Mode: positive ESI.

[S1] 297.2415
67.054 20 C5H7+
71.086 100 C5H11+
81.070 39 C6H9+
83.085 13 C6H11+
95.085 31 C7H11+
99.080 88 C6H11O+
107.085 12 C8H11+
109.101 19 C8H13+
121.101 15 C9H13+
135.117 12 C10H15+
147.117 65 C11H15+
153.127 12 C10H17O+
163.112 13 C11H15O+
165.127 24 C11H17O+
243.211 19 C18H27+
261.221 18 C18H29O+
279.231 62 C18H31O2+
283.030 13
What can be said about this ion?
The ion is C18H33O3+. Estimated probability 1.00. Retention time: 6.8 min.

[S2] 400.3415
60.081 12 C3H10N+
85.028 100 C4H5O2+
341.270 3
400.342 41 precursor
What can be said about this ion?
The ion is C23H46NO4+. Class: Fatty Acyls. Estimated probability 1.00. Retention time: 6.8 min.

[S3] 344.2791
55.055 5 C4H7+
57.070 6 C4H9+
67.055 5 C5H7+
69.070 11 C5H9+
71.086 5 C5H11+
76.039 100 C2H6NO2+
81.070 9 C6H9+
83.085 11 C6H11+
95.085 9 C7H11+
97.101 11 C7H13+
107.086 6 C8H11+
109.102 7 C8H13+
111.117 5 C8H15+
121.101 11 C9H13+
135.117 8 C10H15+
149.133 6 C11H17+
251.237 5 C17H31O+
326.268 13 C19H36NO3+
What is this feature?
The ion is C19H38NO4+. Class: Carboxylic acids and derivatives. Estimated probability 1.00. Retention time: 6.8 min.

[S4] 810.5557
57.070 24 C4H9+
71.086 40 C5H11+
85.101 25 C6H13+
87.044 37 C4H7O2+
89.060 100 C4H9O2+
121.065 9 C8H9O+
131.070 7 C6H11O3+
133.086 53 C6H13O3+
147.080 11 C10H11O+
175.096 8 C8H15O4+
177.112 13 C8H17O4+
195.821 5
236.775 5
247.205 14 C17H27O+
276.272 5
291.232 26 C19H31O2+
560.391 6
Annotation?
C41H80NO14+; most likely C41H76O14 as [M+NH4]+. No structure assigned. Class: Phenol ethers. Estimated probability 0.94. Retention time: 6.8 min.
Candidates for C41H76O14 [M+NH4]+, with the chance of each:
  CCCCCCCCCc1ccc(OCCOCCOCCOCCOCCOCCOCCOCCOCCOCCOCCOCCOCCO)cc1 46%
  CCCCCCC(C)(C)c1ccc(OCCOCCOCCOCCOCCOCCOCCOCCOCCOCCOCCOCCOCCO)cc1 7%
  CCC(C)CCC(CC)c1ccc(OCCOCCOCCOCCOCCOCCOCCOCCOCCOCCOCCOCCOCCO)cc1 5%
  CCCCCC(C)(CC)c1ccc(OCCOCCOCCOCCOCCOCCOCCOCCOCCOCCOCCOCCOCCO)cc1 4%
  not listed 38%

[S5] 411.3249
81.070 23 C6H9+
93.070 7 C7H9+
95.085 26 C7H11+
107.085 7 C8H11+
109.101 23 C8H13+
121.101 7 C9H13+
123.117 8 C9H15+
133.101 14 C10H13+
135.117 8 C10H15+
137.060 15 C8H9O2+
137.132 7 C10H17+
149.096 100 C10H13O+
149.132 8 C11H17+
175.147 13 C13H19+
177.091 17 C11H13O2+
189.163 16 C14H21+
203.179 8 C15H23+
411.325 18 precursor
Identity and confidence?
The ion is C28H43O2+. Estimated probability 0.99. Retention time: 6.8 min.

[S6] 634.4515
57.070 17 C4H9+ from *CCCC
71.086 30 C5H11+ from *CCCCC
85.101 23 C6H13+ from *CCCCCC
87.044 11 C4H7O2+
89.060 100 C4H9O2+ from *CCOCCO
93.070 3 C7H9+
121.065 22 C8H9O+
131.070 4 C6H11O3+
133.086 54 C6H13O3+ from *CCOCCOCCO
147.080 4 C10H11O+
149.096 4 C10H13O+
165.091 5 C10H13O2+
177.112 15 C8H17O4+ from *CCOCCOCCOCCO
209.117 4 C12H17O3+
247.204 20
291.230 21
Identity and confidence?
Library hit: Nonoxynol-9; C33H60O10; [M+NH4]+; CCCCCCCCCc1ccc(OCCOCCOCCOCCOCCOCCOCCOCCOCCO)cc1. A positional isomer or stereoisomer could give the same spectrum. (Phenol ethers). Retention time: 6.9 min.

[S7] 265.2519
55.055 28 C4H7+
57.070 27 C4H9+
67.055 34 C5H7+
69.070 66 C5H9+
81.070 68 C6H9+
83.085 52 C6H11+
93.070 27 C7H9+
95.085 68 C7H11+
97.101 45 C7H13+
107.085 21 C8H11+
109.101 43 C8H13+
111.117 16 C8H15+
121.101 30 C9H13+
123.117 19 C9H15+
135.116 41 C10H15+
149.132 28 C11H17+
247.242 44 C18H31+
265.252 100 precursor
Identity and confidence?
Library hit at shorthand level: FA 18:1 | C18H34O2 | [M+H-H2O]+. Retention time: 6.9 min.

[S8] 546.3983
57.070 10 C4H9+
71.086 31 C5H11+
85.101 20 C6H13+
87.044 9 C4H7O2+
89.059 100
121.064 23 C8H9O+
130.852 5
133.086 62
165.091 10 C10H13O2+
177.110 7
212.173 5
247.204 20 C17H27O+
251.753 6
291.231 12 C19H31O2+
359.373 6
403.231 9 C20H35O8+
499.565 5
506.806 7
Best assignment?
C29H56NO8+; most likely C29H52O8 as [M+NH4]+. No structure assigned. Class: Phenol ethers. Estimated probability 0.96. Retention time: 6.9 min.
Candidates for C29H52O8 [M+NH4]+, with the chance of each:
  CCCCCCCCCc1ccc(OCCOCCOCCOCCOCCOCCOCCO)cc1 49%
  CCCCCCC(C)(C)c1ccc(OCCOCCOCCOCCOCCOCCOCCO)cc1 6%
  CCC(C)CCC(CC)c1ccc(OCCOCCOCCOCCOCCOCCOCCO)cc1 5%
  CC(C)CCCCCCc1ccc(OCCOCCOCCOCCOCCOCCOCCO)cc1 3%
  not listed 37%

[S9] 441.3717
81.070 43 C6H9+
93.070 29 C7H9+
95.085 100 C7H11+
107.085 48 C8H11+
109.101 70 C8H13+
121.101 58 C9H13+
123.117 31 C9H15+
133.101 37 C10H13+
135.117 62 C10H15+
147.117 32 C11H15+
149.132 42 C11H17+
161.133 27 C12H17+
177.163 35 C13H21+
189.164 31 C14H21+
203.180 26
229.196 25
423.362 29 C30H47O+
441.374 31 precursor
Annotation?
C30H49O2+; most likely C30H48O2 as [M+H]+. No structure assigned. Class: Prenol lipids. Estimated probability 0.83. Retention time: 6.9 min.
Candidates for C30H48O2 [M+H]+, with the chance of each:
  allobetulone, CC1(C)CCC23CCC4(C)C(CCC5C6(C)CCC(=O)C(C)(C)C6CCC54C)C2C1OC3 8%
  Canophyllal, CC1C(=O)CCC2C1(C)CCC1C2(C)CCC2(C)C3CC(C)(C)CCC3(C=O)CCC12C 6%
  not listed 86%

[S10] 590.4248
57.070 23 C4H9+
71.086 43 C5H11+
85.101 23 C6H13+
87.044 18 C4H7O2+
89.060 100
93.070 4
97.101 5 C7H13+
121.065 26 C8H9O+
133.086 61
134.091 3
147.080 7 C10H11O+
149.096 4
165.091 14 C10H13O2+
177.112 14
247.206 15
291.231 25 C19H31O2+
375.121 3
548.676 4
What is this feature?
C31H60NO9+; most likely C31H56O9 as [M+NH4]+. No structure assigned. Estimated probability 0.97. Retention time: 6.9 min.
Candidates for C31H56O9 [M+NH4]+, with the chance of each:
  CCCCCCCCCc1ccc(OCCOCCOCCOCCOCCOCCOCCOCCO)cc1 42%
  CCCCCCC(C)(C)c1ccc(OCCOCCOCCOCCOCCOCCOCCOCCO)cc1 7%
  CCC(C)CCC(CC)c1ccc(OCCOCCOCCOCCOCCOCCOCCOCCO)cc1 3%
  not listed 48%

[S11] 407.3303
81.070 27 C6H9+
95.085 62 C7H11+
107.085 27 C8H11+
109.101 31 C8H13+
119.085 30 C9H11+
121.101 30 C9H13+
133.101 34 C10H13+
135.117 27 C10H15+
145.101 31 C11H13+
147.116 40 C11H15+
159.116 40 C12H15+
173.132 32 C13H17+
175.148 37 C13H19+
187.147 29 C14H19+
189.164 28 C14H21+
199.148 28 C15H19+
201.163 28 C15H21+
407.329 100 precursor
Identity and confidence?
The ion is C29H43O+. Estimated probability 0.97. Retention time: 6.9 min.

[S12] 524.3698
60.081 5 C3H10N+
86.096 19 C5H12N+
104.107 90 C5H14NO+
125.000 7 C2H6O4P+
184.073 100 C5H15NO4P+
506.359 5 C26H53NO6P+
524.373 9 precursor
Identity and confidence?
Fragments are those of a lysophosphatidylcholine. Mass fits LPC 18:0, C26H54NO7P, as [M+H]+. Branching and the place of the chain on the backbone are not determined. Retention time: 6.9 min.

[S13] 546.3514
71.086 4
86.096 12 C5H12N+
89.060 11
104.107 100 C5H14NO+
133.086 8
146.982 17 C2H5NaO4P+
165.091 3
487.279 34 C23H45NaO7P+
546.350 7 precursor
What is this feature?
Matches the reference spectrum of LPC 18:0: C26H54NO7P, ion [M+Na]+. Compound class: lysophosphatidylcholine. Retention time: 6.9 min.

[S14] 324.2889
62.060 100 C2H8NO+
67.055 7 C5H7+
69.070 5 C5H9+
81.070 10 C6H9+
83.085 3
95.085 11 C7H11+
109.101 5 C8H13+
306.278 4 C20H36NO+
324.290 14 precursor
What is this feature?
[M+H]+ of NAE 18:2, C20H37NO2. Estimated probability 0.99. Retention time: 7.0 min.

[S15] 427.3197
81.070 21 C6H9+
85.028 59 C4H5O2+
93.070 7 C7H9+
95.085 21 C7H11+
105.070 7 C8H9+
107.085 13 C8H11+
109.101 24 C8H13+
123.117 13 C9H15+
133.101 6 C10H13+
135.117 19 C10H15+
149.096 82 C10H13O+
149.132 13 C11H17+
151.075 100 C9H11O2+
165.091 8 C10H13O2+
177.091 7 C11H13O2+
189.164 6 C14H21+
191.106 43 C12H15O2+
205.122 24 C13H17O2+
Identity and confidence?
The ion is C28H43O3+. Class: Prenol lipids. Estimated probability 1.00. Retention time: 7.0 min.

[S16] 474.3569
95.085 24 C7H11+
107.085 24 C8H11+
109.101 19 C8H13+
121.101 26 C9H13+
133.101 9 C10H13+
149.132 28 C11H17+
173.132 17 C13H17+
175.148 17 C13H19+
177.164 100 C13H21+
189.163 28 C14H21+
191.180 9 C14H23+
199.148 10 C15H19+
203.142 15 C14H19O+
203.179 21 C15H23+
217.159 19 C15H21O+
245.154 26 C16H21O2+
421.309 9 C29H41O2+
439.318 32
Identity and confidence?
C29H48NO4+; most likely C29H44O4 as [M+NH4]+. No structure assigned. Estimated probability 0.98. Retention time: 7.0 min.
Candidates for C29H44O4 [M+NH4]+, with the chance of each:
  CC(C)=CCCC1=C2C(CC3(C)C2CC(O)C2C4(C)CCC(O)C(C)C4CCC23C)OC1=O 18%
  CC12CCC(C(=O)O)CC1C1=CC(=O)C3C4(C)CCC(O)C(C)(C)C4CCC3(C)C1(C)CC2 5%
  not listed 77%

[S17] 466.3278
81.070 3
83.086 5 C6H11+
84.081 6 C5H10N+
95.085 6 C7H11+
109.101 4
155.010 5 C3H8O5P+
294.315 100 C20H40N+
295.320 5
312.325 36 C20H42NO+
448.319 6 C23H47NO5P+
466.330 18 precursor
Identity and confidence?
C23H49NO6P+; most likely C23H48NO6P as [M+H]+. No structure assigned. Class: Glycerophospholipids. Estimated probability 0.96. Retention time: 7.0 min.
Candidates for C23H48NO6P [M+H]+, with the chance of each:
  CCCCCCCCC=CCCCCCCCCNCCOP(=O)(O)OCC(O)CO (in silico) 9%
  not listed 91%

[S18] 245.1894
95.085 11 C7H11+
105.070 12 C8H9+
107.085 13 C8H11+
119.085 16 C9H11+
133.101 14 C10H13+
145.101 14 C11H13+
147.116 14 C11H15+
157.101 20 C12H13+
159.117 16 C12H15+
161.132 18 C12H17+
171.117 22 C13H15+
173.132 68 C13H17+
175.148 20 C13H19+
185.132 15 C14H17+
199.148 78 C15H19+
217.159 15 C15H21O+
227.179 32 C17H23+
245.190 100 precursor
What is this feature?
The ion is C17H25O+. Estimated probability 0.99. Retention time: 7.0 min.

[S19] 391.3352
81.070 16 C6H9+
95.085 27 C7H11+
109.101 27 C8H13+
119.085 13 C9H11+
123.117 11 C9H15+
135.117 9 C10H15+
145.101 12 C11H13+
149.132 8 C11H17+
159.116 11 C12H15+
161.133 9 C12H17+
173.133 9 C13H17+
187.148 13 C14H19+
189.163 8 C14H21+
199.147 12 C15H19+
201.164 21 C15H21+
203.179 9 C15H23+
241.195 18 C18H25+
391.335 100 precursor
What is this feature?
The ion is C29H43+. This ion alone may not settle the call. Estimated probability 0.97. Retention time: 7.1 min.

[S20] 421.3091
95.085 26 C7H11+
107.085 11 C8H11+
119.085 29 C9H11+
121.101 10 C9H13+
135.116 10 C10H15+
145.101 25 C11H13+
147.116 11 C11H15+
163.148 10 C12H19+
173.133 29 C13H17+
175.148 11 C13H19+
185.132 23 C14H17+
187.148 24 C14H19+
199.149 24 C15H19+
201.163 32 C15H21+
203.179 12 C15H23+
213.163 13 C16H21+
375.305 13 C28H39+
421.307 100 precursor
What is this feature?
The ion is C29H41O2+. Estimated probability 0.99. Retention time: 7.1 min.

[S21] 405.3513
81.070 15 C6H9+
95.085 29 C7H11+
107.085 17 C8H11+
109.101 34 C8H13+
119.085 14 C9H11+
121.101 18 C9H13+
123.117 14 C9H15+
133.101 24 C10H13+
135.117 19 C10H15+
145.101 14 C11H13+
159.117 18 C12H15+
173.132 14 C13H17+
187.148 15 C14H19+
201.163 38 C15H21+
203.179 14 C15H23+
215.179 15 C16H23+
227.179 14 C17H23+
405.351 100 precursor
Which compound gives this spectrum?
The ion is C30H45+. Estimated probability 0.98. Retention time: 7.1 min.

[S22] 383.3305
81.070 38 C6H9+
95.085 70 C7H11+
107.085 44 C8H11+
109.101 39 C8H13+
121.101 28 C9H13+
123.117 21 C9H15+
133.101 20 C10H13+
135.117 24 C10H15+
147.117 19 C11H15+
149.132 57 C11H17+
161.132 44 C12H17+
163.148 33 C12H19+
175.148 43 C13H19+
201.163 22 C15H21+
203.180 24 C15H23+
229.195 21 C17H25+
365.319 23 C27H41+
383.330 100 precursor
Which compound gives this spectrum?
The ion is C27H43O+. Estimated probability 1.00. Retention time: 7.1 min.

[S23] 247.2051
81.070 9 C6H9+
93.070 10 C7H9+
95.085 17 C7H11+
107.085 14 C8H11+
109.101 8 C8H13+
119.085 7 C9H11+
121.101 14 C9H13+
124.087 7
133.101 15 C10H13+
135.117 13 C10H15+
147.117 7 C11H15+
159.116 9 C12H15+
173.132 14 C13H17+
187.147 7 C14H19+
189.163 15 C14H21+
229.195 100 C17H25+
230.198 8
247.206 42 precursor
What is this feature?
The ion is C17H27O+. Estimated probability 1.00. Retention time: 7.1 min.
Candidates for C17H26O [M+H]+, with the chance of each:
  CC(=O)CC1(C)C2CC3(CC=C2C)C(C)CCC13 13%
  CCC=CCC=CCC=CCC=CCCC(C)=O (in silico) 3%
  not listed 84%

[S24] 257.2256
95.085 16 C7H11+
105.070 9 C8H9+
107.085 16 C8H11+
109.101 8 C8H13+
119.085 13 C9H11+
121.101 14 C9H13+
133.101 12 C10H13+
135.117 9 C10H15+
145.101 8 C11H13+
147.117 15 C11H15+
149.132 10 C11H17+
159.117 7 C12H15+
161.132 11 C12H17+
173.132 17 C13H17+
187.148 10 C14H19+
201.163 11 C15H21+
239.180 8
257.226 100 precursor
Identity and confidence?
The ion is C19H29+. Estimated probability 1.00. Retention time: 7.1 min.

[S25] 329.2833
81.070 38 C6H9+
93.070 30 C7H9+
95.085 53 C7H11+
107.085 27 C8H11+
109.101 100 C8H13+
119.085 19 C9H11+
121.101 81 C9H13+
123.117 36 C9H15+
133.101 20 C10H13+
145.101 18 C11H13+
149.133 22 C11H17+
161.133 34 C12H17+
163.148 22 C12H19+
175.148 28 C13H19+
189.163 32 C14H21+
271.242 22 C20H31+
311.272 21 C23H35+
329.283 59 precursor
Annotation?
The ion is C23H37O+. Estimated probability 0.98. Retention time: 7.1 min.

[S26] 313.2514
81.070 8 C6H9+
83.085 9 C6H11+
93.070 9 C7H9+
95.085 33 C7H11+
107.085 25 C8H11+
109.101 22 C8H13+
119.086 10 C9H11+
147.117 22 C11H15+
149.132 10 C11H17+
157.101 11 C12H13+
159.116 30 C12H15+
161.132 24 C12H17+
175.147 9 C13H19+
199.148 12 C15H19+
231.158 10
255.210 21 C19H27+
295.241 23 C22H31+
313.251 100 precursor
Identity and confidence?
The ion is C22H33O+. Estimated probability 0.98. Retention time: 7.1 min.
Candidates, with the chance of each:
  CC(C=O)C1CCC2C3=CC=C4CCCCC4(C)C3CCC21C as [M+H]+ 11%
  CC(C=O)C1CCC2C3CC=C4CC(O)CCC4(C)C3CCC12C as [M+H-H2O]+ 8%
  CC(=O)C1CCC2C3=CC=C4CC(C)CCC4(C)C3CCC12C as [M+H]+ 4%
  CC(=O)C1C(C)CC2C3CCC4CC=CCC4(C)C3=CCC21C as [M+H]+ 4%
  not listed 73%

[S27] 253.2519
55.055 12 C4H7+
57.070 92 C4H9+
67.054 32 C5H7+
69.070 18 C5H9+
71.049 4 C4H7O+
71.086 100 C5H11+
73.065 8 C4H9O+
81.070 67 C6H9+
83.086 15 C6H11+
95.085 33 C7H11+
97.101 18 C7H13+
109.101 29 C8H13+
111.117 7 C8H15+
123.117 38 C9H15+
137.132 6 C10H17+
141.127 57 C9H17O+
235.241 8 C17H31+
253.252 22 precursor
Best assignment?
The ion is C17H33O+. Estimated probability 1.00. Retention time: 7.2 min.

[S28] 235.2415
55.055 4 C4H7+
57.070 4
67.054 65 C5H7+
69.070 10 C5H9+
81.070 89 C6H9+
83.086 14 C6H11+
95.085 100 C7H11+
97.101 10 C7H13+
109.101 89 C8H13+
119.085 4
123.117 54 C9H15+
133.102 3
137.132 15 C10H17+
151.148 5 C11H19+
217.196 4
235.242 26 precursor
Annotation?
The ion is C17H31+. Estimated probability 1.00. Retention time: 7.2 min.
Candidates, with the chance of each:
  heptadeca-8,10-dien-7-ol, CCCCCCC=CC=CC(O)CCCCCC as [M+H-H2O]+ 9%
  heptadeca-9,11-dien-8-ol, CCCCCC=CC=CC(O)CCCCCCC as [M+H-H2O]+ 9%
  heptadeca-7,9-dien-6-ol, CCCCCCCC=CC=CC(O)CCCCC as [M+H-H2O]+ 9%
  3Z,6Z,9Z-Heptadecatriene, CCC=CCC=CCC=CCCCCCCC as [M+H]+ 8%
  not listed 65%

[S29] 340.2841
60.045 31 C2H6NO+
67.054 6 C5H7+
69.070 14 C5H9+
71.086 5 C5H11+
81.070 8 C6H9+
83.086 15 C6H11+
95.085 11 C7H11+
97.101 12 C7H13+
109.101 9 C8H13+
133.101 5 C10H13+
142.159 11 C9H20N+
147.116 5 C11H15+
154.122 5 C9H16NO+
161.132 5 C12H17+
263.237 9 C18H31O+
280.262 13 C18H34NO+
298.273 24 C18H36NO2+
340.284 100 precursor
What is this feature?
C20H38NO3+; most likely C20H37NO3 as [M+H]+. No structure assigned. Class: Fatty Acyls. Estimated probability 0.80. Retention time: 7.3 min.

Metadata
Sample origin: Mus musculus
MS platform: Q Exactive
Strain: C57BL/6N
Extract: methanol-water (1:1)
Time: pre sleep deprivation
Method: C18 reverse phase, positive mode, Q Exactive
Material: stool
Sleep: ad libitum
Latitude and longitude as deposited: 42.06 N, 87.67 W
Treatment: MV
Dataset: ONR Primary - Stool
Keywords: sleep, GNPS, ONR, Stool, Metabolomics
Accession: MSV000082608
